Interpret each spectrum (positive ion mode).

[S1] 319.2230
319.2231:100[C15H31N2O5+ precursor] 301.2126:39[C15H29N2O4+ (H2O lost)] 301.1588:2 283.2015:9[C15H27N2O3+ (2 H2O lost)] 257.1863:2 245.1860:2 227.1756:17[C12H23N2O2+ (C3H8O3 lost)] 210.1489:2 209.1650:35[C12H21N2O+] 180.1018:3 174.1492:4[C9H20NO2+] 173.0785:1 157.0838:2 139.0870:1 138.1276:3 129.0545:2 117.1390:4[C6H17N2+] 112.1124:4[C7H14N+] 111.0441:4 100.1121:98[C6H14N+] 98.0963:3 83.0859:4[C6H11+]
Assignment: Ion C15H31N2O5+, likely [M+H]+ of C15H30N2O5; structure open. (p = 0.95). Retention time: 2.3 min.
Candidates for C15H30N2O5 [M+H]+, with the chance of each: NCCCCCCNC(=O)CCCCC(=O)OCC(O)CO (in silico) (0.13) | none of these (0.87)

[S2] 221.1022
203.1188:4 203.0917:65[C9H15O5+ (H2O lost)] 197.0403:8 185.0804:4 179.0296:5 177.0338:9 176.1061:1 175.1234:2 159.0232:2 157.0859:4 155.0298:6 147.0654:32[C6H11O4+ (C3H6O2 lost)] 139.0749:2 138.0790:5 137.0186:2 129.0547:79[C6H9O3+ (C3H8O3 lost)] 123.0801:5[C8H11O+ (CH6O5 lost)] 111.0442:93[C6H7O2+] 101.0598:100[C5H9O2+] 91.0544:1 90.9765:2 83.0494:26[C5H7O+]
Assignment: Ion formula C9H17O6+; adduct and structure open. (p = 1.00). Retention time: 2.6 min.

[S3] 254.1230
237.1329:1 237.0977:4 237.0759:1 236.1282:2 236.0919:1 219.1230:14 179.0917:8[C7H15O5+ (C2H5NO2 lost)] 149.0235:18 135.0655:3 134.0892:3 133.0860:11[C6H13O3+] 117.0547:100[C5H9O3+] 113.0597:5[C6H9O2+] 103.0390:9[C4H7O3+] 90.0632:2 89.0598:21[C4H9O2+] 87.0441:4[C4H7O2+]
Assignment: Ion C9H20NO7+, likely [M+NH4]+ of C9H16O7; structure open. (p = 0.95). Retention time: 3.1 min.

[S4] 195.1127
195.1132:14[C10H15N2O2+ precursor] 177.0906:3 167.0817:12[C8H11N2O2+ (C2H4 lost)] 163.0506:4 153.0743:7 152.0707:2 149.0958:4 149.0710:100[C8H9N2O+ (C2H6O lost)] 138.0662:2 136.0476:14 135.0804:2 135.0443:5[C8H7O2+ (C2H8N2 lost)] 133.0863:2 131.0854:2 124.0759:7[C7H10NO+ (C3H5NO lost)] 121.1010:2 121.0761:14[C7H9N2+ (C3H6O2 lost)] 107.0686:14 106.0652:10[C7H8N+ (C3H7NO2 lost)] 93.0699:2 89.0599:7 79.0544:2
Assignment: Ion C10H15N2O2+, likely [M+H]+ of C10H14N2O2; structure open. (p = 0.88). Retention time: 3.7 min.

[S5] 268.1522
268.1534:100[C12H23NNaO4+ precursor] 251.1398:5 250.1669:5 250.1061:9 222.1128:7 205.1419:10 188.1368:7 183.1013:7[C10H15O3+ (C2H8NNaO lost)] 144.1102:40 143.1067:26[C8H15O2+] 123.0806:45[C8H11O+] 107.0703:7[C4H11O3+] 100.0838:40 99.0805:42[C6H11O+] 95.0854:6[C7H11+] 90.0632:12 89.0600:25[C4H9O2+] 88.0475:8 87.0442:21[C4H7O2+] 86.0603:13[C4H8NO+] 82.0734:21 81.0701:24[C6H9+]
Assignment: Ion C12H23NNaO4+, likely [M+Na]+ of C12H23NO4; structure open. This ion alone may not settle the call. (p = 0.93). Retention time: 3.8 min.

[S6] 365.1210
365.1207:100[C16H22NaO8+ precursor] 348.1460:2 347.1519:5 347.1116:2[C16H20NaO7+ (H2O lost)] 329.1404:2 301.1437:3 277.0673:2[C12H14NaO6+ (C4H8O2 lost)] 273.1478:2 255.1381:3 241.1210:3[C14H18NaO2+] 227.1064:2[C15H15O2+] 177.1124:2[C8H17O4+] 171.1169:2[C13H15+] 134.0893:2 133.0857:7[C6H13O3+] 129.0524:3[C4H10NaO3+] 103.0757:3[C5H11O2+] 103.0390:11[C4H7O3+] 102.0677:3 90.0632:2 89.0599:12[C4H9O2+] 87.0444:7[C4H7O2+]
Assignment: Ion formula C16H22NaO8+; adduct and structure open. (p = 0.91). Retention time: 5.0 min.

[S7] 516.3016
481.2655:8[C22H41O11+ (H2O + NH3 lost)] 393.2125:17 371.2275:6[C16H35O9+] 349.1861:7 305.1597:15 283.1752:14[C12H27O7+] 261.1335:83[C12H21O6+] 217.1074:32[C10H17O5+] 199.0967:5[C10H15O4+] 177.1122:7[C8H17O4+] 173.0810:100[C8H13O4+] 155.0704:95[C8H11O3+] 133.0860:32[C6H13O3+] 129.0548:6[C6H9O3+] 127.0755:5[C7H11O2+] 111.0441:20[C6H7O2+] 103.0392:4[C4H7O3+] 101.0599:4[C5H9O2+] 99.0441:5[C5H7O2+] 89.0598:45[C4H9O2+] 87.0442:4[C4H7O2+] 83.0492:6[C5H7O+]
Assignment: Ion C22H46NO12+, likely [M+NH4]+ of C22H42O12; structure open. (p = 0.96). Retention time: 5.2 min.
Candidates for C22H42O12 [M+NH4]+, with the chance of each: O=C(O)CCCCC(=O)OCCOCCOCCOCCOCCOCCOCCOCCO (0.30) | none of these (0.70)

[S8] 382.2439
365.2200:13 365.1600:10 347.1490:12 319.1528:9 303.1813:27[C15H27O6+ (C2H9NO2 lost)] 301.1433:8 293.1973:7[C14H29O6+ (C3H7NO2 lost)] 265.1284:44[C11H21O7+] 247.1177:98 215.1278:68 175.0967:13[C8H15O4+] 159.0655:25[C7H11O4+] 143.1068:39[C8H15O2+] 133.0860:54[C6H13O3+] 117.0550:10[C5H9O3+] 115.0390:27[C5H7O3+] 99.0805:29[C6H11O+] 99.0442:100[C5H7O2+] 89.0598:39[C4H9O2+] 87.0442:33[C4H7O2+] 83.0858:9[C6H11+] 81.0701:26[C6H9+]
Assignment: Ion C17H36NO8+, likely [M+NH4]+ of C17H32O8; structure open. (p = 0.97). Retention time: 6.1 min.

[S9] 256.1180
239.0915:9[C12H15O5+ (NH3 lost)] 177.0547:16[C10H9O3+ (C2H9NO2 lost)] 149.0598:100[C9H9O2+] 105.0336:74[C7H5O+] 95.0492:2 89.0598:4
Assignment: Ion formula C12H18NO5+; adduct and structure open. Class: Benzene and substituted derivatives. (p = 1.00). Retention time: 6.3 min.

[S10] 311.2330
311.2340:23[C17H31N2O3+ precursor] 294.2064:100[C17H28NO3+ (NH3 lost)] 293.1380:5 276.1961:4 266.2115:36[C16H28NO2+ (CH3NO lost)] 250.2173:4 184.1698:24[C11H22NO+] 167.1431:22[C11H19O+] 159.1165:3 149.1326:62[C11H17+] 135.0803:4 128.0708:4[C6H10NO2+] 121.1010:6[C9H13+] 111.0440:4[C6H7O2+] 109.1011:5[C8H13+] 107.0855:9[C8H11+] 102.0631:41 101.0598:85[C5H9O2+] 97.0648:5[C6H9O+] 95.0854:3 93.0699:7[C7H9+] 81.0701:5[C6H9+]
Assignment: Best ion formula, uncertain: C17H31N2O3+. (p = 0.82). Retention time: 6.3 min.

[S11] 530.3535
530.3549:4[C24H52NO11+ precursor] 477.2860:7 459.2742:11 441.2629:6 423.2532:4 395.2242:14 219.1229:9[C10H19O5+] 201.1120:4[C10H17O4+] 177.1121:6[C8H17O4+] 175.0975:8[C8H15O4+] 157.0860:4 133.0860:18[C6H13O3+] 131.0702:19[C6H11O3+] 117.0909:5[C6H13O2+] 117.0547:4 113.0598:18[C6H9O2+] 107.0858:4 99.0442:10[C5H7O2+] 95.0492:6[C6H7O+] 89.0598:29[C4H9O2+] 87.0442:100[C4H7O2+] 83.0858:4
Assignment: Ion C24H52NO11+, likely [M+NH4]+ of C24H48O11; structure open. (p = 0.95). Retention time: 6.3 min.

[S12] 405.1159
405.1150:100[C18H22NaO9+ precursor] 387.1793:12 376.6826:4 347.1470:5 325.1621:5 257.0987:8[C10H18NaO6+] 237.0762:5[C12H13O5+] 233.1279:11 233.0422:61[C10H10NaO5+] 215.1179:14 193.0486:7 192.8825:4 173.0808:30[C8H13O4+] 155.0705:9[C8H11O3+] 133.0860:4[C6H13O3+] 107.0855:7[C8H11+] 95.0492:4[C6H7O+] 93.0701:3[C7H9+]
Assignment: Ion C18H22NaO9+, likely [M+Na]+ of C18H22O9; structure open. (p = 0.97). Retention time: 6.4 min.

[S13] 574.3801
574.3737:3[C26H56NO12+ precursor] 439.2546:14 432.7885:2 381.6860:2 327.2968:2 287.1261:2 219.1226:3 177.1119:5[C8H17O4+] 175.0967:6[C8H15O4+] 157.0857:3 143.1066:2 143.0710:2 133.0859:30[C6H13O3+] 131.0705:12[C6H11O3+] 117.0909:3 117.0546:4 113.0599:20[C6H9O2+] 103.0391:3 99.0442:15[C5H7O2+] 95.0495:5[C6H7O+] 89.0599:35[C4H9O2+] 87.0443:100[C4H7O2+]
Assignment: Ion C26H56NO12+, likely [M+NH4]+ of C26H52O12; structure open. (p = 0.97). Retention time: 6.4 min.
Candidates for C26H52O12 [M+NH4]+, with the chance of each: CCCCOCCOCCOCCOCCOCCOCCOCCOCCOCCOCCOC(C)=O (0.11) | none of these (0.89)

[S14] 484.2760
431.1649:6 361.1875:13 347.2073:16[C17H31O7+] 273.1337:36 259.1535:24[C13H23O5+] 243.0449:6 187.1330:13[C10H19O3+] 177.1124:14[C8H17O4+] 163.1113:6[C11H15O+] 149.0967:6[C10H13O+] 137.0963:5[C9H13O+] 133.0860:29[C6H13O3+] 131.0707:6[C6H11O3+] 117.0548:5[C5H9O3+] 111.0808:5[C7H11O+] 107.0854:6[C8H11+] 103.0391:100[C4H7O3+] 99.0808:43[C6H11O+] 99.0442:96[C5H7O2+] 89.0599:82[C4H9O2+] 87.0442:40[C4H7O2+] 81.0701:28[C6H9+]
Assignment: Ion C21H42NO11+, likely [M+NH4]+ of C21H38O11; structure open. (p = 0.99). Retention time: 6.6 min.

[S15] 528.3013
511.2762:8[C23H43O12+ (NH3 lost)] 361.1846:7 347.2082:6[C17H31O7+] 317.1599:14 303.1808:8[C15H27O6+] 273.1333:6[C13H21O6+] 245.1391:4[C12H21O5+] 177.1123:9[C8H17O4+] 171.1496:5 163.0970:4[C7H15O4+] 154.1224:9[C9H16NO+] 147.0656:11[C6H11O4+] 143.1068:7[C8H15O2+] 143.0707:5[C7H11O3+] 133.0861:47[C6H13O3+] 103.0391:79[C4H7O3+] 99.0805:26[C6H11O+] 99.0442:100[C5H7O2+] 89.0599:63[C4H9O2+] 87.0444:20[C4H7O2+] 83.0858:4[C6H11+] 81.0699:10[C6H9+]
Assignment: Ion C23H46NO12+, likely [M+NH4]+ of C23H42O12; structure open. (p = 0.98). Retention time: 6.7 min.

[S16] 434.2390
235.1179:2 217.1071:6[C10H17O5+] 183.1017:100[C10H15O3+] 173.0812:2 165.0912:52[C10H13O2+] 147.0806:14[C10H11O+] 141.0909:2 137.0964:4 133.0860:1 125.0595:1 123.0805:13[C8H11O+] 119.0856:3 109.0649:1 105.0698:2 99.0442:3 97.0648:2 95.0856:4 95.0492:3 93.0700:4[C7H9+] 89.0598:2 81.0700:2
Assignment: Ion C20H36NO9+, likely [M+NH4]+ of C20H32O9; structure open. (p = 0.99). Retention time: 6.7 min.

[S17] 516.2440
516.2386:11[C24H38NO11+ precursor] 499.2201:3 453.1762:100[C22H29O10+ (C2H9NO lost)] 409.1494:8 343.1393:17[C16H23O8+] 281.1022:62[C14H17O6+] 255.0867:10[C12H15O6+] 237.0758:11[C12H13O5+] 217.1074:5[C10H17O5+] 193.0496:17[C10H9O4+] 173.0817:11[C8H13O4+] 155.0705:27[C8H11O3+] 149.0235:8[C8H5O3+] 133.0861:7[C6H13O3+] 127.0755:6[C7H11O2+] 117.0552:3 111.0443:6[C6H7O2+] 107.0704:2 101.0601:3 99.0443:6[C5H7O2+] 89.0599:14[C4H9O2+] 87.0442:4[C4H7O2+]
Assignment: Ion C24H38NO11+, likely [M+NH4]+ of C24H34O11; structure open. (p = 0.78). Retention time: 6.9 min.

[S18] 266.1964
249.1698:3 249.1093:3 231.1386:4 217.1072:15 193.1215:2 187.0964:9 173.0808:7 163.1331:10[C8H19O3+] 161.0818:9 155.0705:7 143.1067:4 143.0707:9[C7H11O3+] 135.0802:2 131.1069:13[C7H15O2+] 129.0546:4 115.0758:8[C6H11O2+] 111.0441:10[C6H7O2+] 107.0702:2 101.0599:100[C5H9O2+] 89.0598:3 87.0441:2 83.0493:5[C5H7O+]
Assignment: Ion C12H28NO5+, likely [M+NH4]+ of C12H24O5; structure open. (p = 0.97). Retention time: 6.9 min.

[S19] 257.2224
257.2246:8[C14H29N2O2+ precursor] 240.1960:100[C14H26NO2+ (NH3 lost)] 239.1642:7 222.1861:6[C14H24NO+ (H2O + NH3 lost)] 221.1541:7 212.2015:4[C13H26NO+ (CH3NO lost)] 199.0527:4 194.1904:18[C13H24N+ (CH5NO2 lost)] 193.1589:16[C13H21O+ (CH8N2O lost)] 177.1641:8[C13H21+ (CH8N2O2 lost)] 175.1484:18[C13H19+ (CH10N2O2 lost)] 135.1171:11[C10H15+] 133.1009:8[C10H13+] 123.1171:3 121.1014:9[C9H13+] 119.0857:4[C9H11+] 109.1013:5[C8H13+] 107.0857:15[C8H11+] 105.0700:6[C8H9+] 95.0857:10[C7H11+] 93.0698:5[C7H9+] 81.0701:7[C6H9+]
Assignment: Ion C14H29N2O2+, likely [M+H]+ of C14H28N2O2; structure open. Class: Fatty Acyls. (p = 0.76). Retention time: 7.0 min.
Candidates, with the chance of each: tetradecanediamide, NC(=O)CCCCCCCCCCCCC(N)=O as [M+H]+ (0.44) | 13-cyanotridecanoic acid, N#CCCCCCCCCCCCCC(=O)O as [M+NH4]+ (0.07) | none of these (0.49)

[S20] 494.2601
494.2592:15[C22H40NO11+ precursor] 449.2023:5[C20H33O11+ (C2H7N lost)] 363.1669:22[C16H27O9+] 345.1538:21[C16H25O8+] 316.9496:3 304.7072:3 277.1282:33[C12H21O7+] 259.1176:63[C12H19O6+] 241.1055:15 191.0912:26[C8H15O5+] 190.1224:3 173.0809:37[C8H13O4+] 155.0704:100[C8H11O3+] 133.0858:6[C6H13O3+] 131.0711:3 123.0809:4[C8H11O+] 105.0550:9[C4H9O3+] 99.0442:14[C5H7O2+] 89.0599:12[C4H9O2+] 87.0442:45[C4H7O2+] 81.9871:3 81.0706:3
Assignment: Ion C22H40NO11+, likely [M+NH4]+ of C22H36O11; structure open. Class: Carboxylic acids and derivatives. (p = 0.97). Retention time: 7.3 min.
Candidates for C22H36O11 [M+NH4]+, with the chance of each: CCOC(=O)CC(C)OC(=O)CC(C)OC(=O)CC(C)OC(=O)CC(C)OC(=O)CC(C)O (in silico) (0.13) | none of these (0.87)

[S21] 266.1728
266.1729:100[C13H25NNaO3+ precursor] 249.1073:7 231.0968:5 217.1072:4 211.1328:2 193.1226:12[C12H17O2+ (CH8NNaO lost)] 187.0969:2 175.1118:2 173.0813:1 161.0812:2 151.1119:1 147.1169:1 143.0707:2 135.0803:2 133.1013:2 129.0547:1 115.0754:1 111.0443:2 107.0857:1 99.0442:1 89.0600:1 87.0443:61[C4H7O2+]
Assignment: Ion C13H25NNaO3+, likely [M+Na]+ of C13H25NO3; structure open. Class: Fatty Acyls. This ion alone may not settle the call. (p = 0.92). Retention time: 7.5 min.

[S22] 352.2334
335.1856:4 317.1965:67[C16H29O6+ (H2O + NH3 lost)] 289.1799:3 261.1334:14 255.1594:4[C14H23O4+ (C2H11NO3 lost)] 217.1074:48 199.1334:3 199.0965:3 173.0811:89[C8H13O4+] 163.1330:27[C8H19O3+] 157.0861:4[C8H13O3+] 155.0705:100[C8H11O3+] 145.1227:16[C8H17O2+] 129.0550:7[C6H9O3+] 127.0753:5[C7H11O2+] 111.0442:18[C6H7O2+] 107.0705:8[C4H11O3+] 101.0961:4 101.0598:14[C5H9O2+] 89.0599:27[C4H9O2+] 83.0856:3 83.0493:8[C5H7O+]
Assignment: Ion C16H34NO7+, likely [M+NH4]+ of C16H30O7; structure open. (p = 0.98). Retention time: 7.7 min.
Candidates for C16H30O7 [M+NH4]+, with the chance of each: 6-[2-[2-(2-butoxyethoxy)ethoxy]ethoxy]-6-oxohexanoic acid, CCCCOCCOCCOCCOC(=O)CCCCC(=O)O (0.25) | CCCCOCCOCCOC(=O)CCCCC(=O)OCCO (in silico) (0.14) | none of these (0.61)

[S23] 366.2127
331.1785:6 313.1649:13[C16H25O6+ (2 H2O + NH3 lost)] 275.1124:13 273.1707:3 229.1439:12[C12H21O4+] 221.1379:13[C10H21O5+] 217.1081:5[C10H17O5+] 173.0811:45[C8H13O4+] 159.1017:100[C8H15O3+] 155.0705:43[C8H11O3+] 133.0862:4[C6H13O3+] 129.0547:5[C6H9O3+] 127.0754:13[C7H11O2+] 119.0704:3 111.0441:11[C6H7O2+] 103.0390:12[C4H7O3+] 101.0597:6[C5H9O2+] 97.0650:5[C6H9O+] 89.0599:10[C4H9O2+] 87.0442:16[C4H7O2+] 83.0496:4[C5H7O+] 77.0237:8[C2H5O3+]
Assignment: Ion C16H32NO8+, likely [M+NH4]+ of C16H28O8; structure open. (p = 1.00). Retention time: 7.8 min.

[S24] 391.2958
391.2953:51[C23H39N2O3+ precursor] 373.2854:39[C23H37N2O2+ (H2O lost)] 355.2716:3 264.2322:26[C17H30NO+] 258.2109:1 247.2050:7[C17H27O+] 246.2225:2 229.1951:3 180.2307:2 177.1278:2 167.0340:10 159.1171:2 149.0235:100[C8H5O3+] 133.1004:1 127.9993:1 107.0850:2
Assignment: Ion formula C23H39N2O3+; adduct and structure open. (p = 0.91). Retention time: 7.8 min.

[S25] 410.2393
375.2039:6 319.1391:71 265.1648:57[C12H25O6+] 229.1438:21[C12H21O4+] 217.1075:30[C10H17O5+] 203.1278:31[C10H19O4+] 201.1125:6[C10H17O4+] 177.1123:11[C8H17O4+] 173.0811:100[C8H13O4+] 157.0863:25[C8H13O3+] 155.0705:70[C8H11O3+] 147.0656:7[C6H11O4+] 131.1068:30[C7H15O2+] 129.0550:10[C6H9O3+] 121.0498:5[C4H9O4+] 117.0912:9[C6H13O2+] 111.0443:21[C6H7O2+] 103.0391:67[C4H7O3+] 101.0599:8[C5H9O2+] 89.0600:10[C4H9O2+] 87.0443:39[C4H7O2+] 83.0494:6[C5H7O+]
Assignment: Ion C18H36NO9+, likely [M+NH4]+ of C18H32O9; structure open. Class: Carboxylic acids and derivatives. (p = 0.99). Retention time: 7.9 min.

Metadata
Source given for the study: environmental samples
Instrument: Q Exactive
Material: reef water dissolved organic matter
Setting: coral reef
Title: Moorea2021 Diel PearlJam Recharge
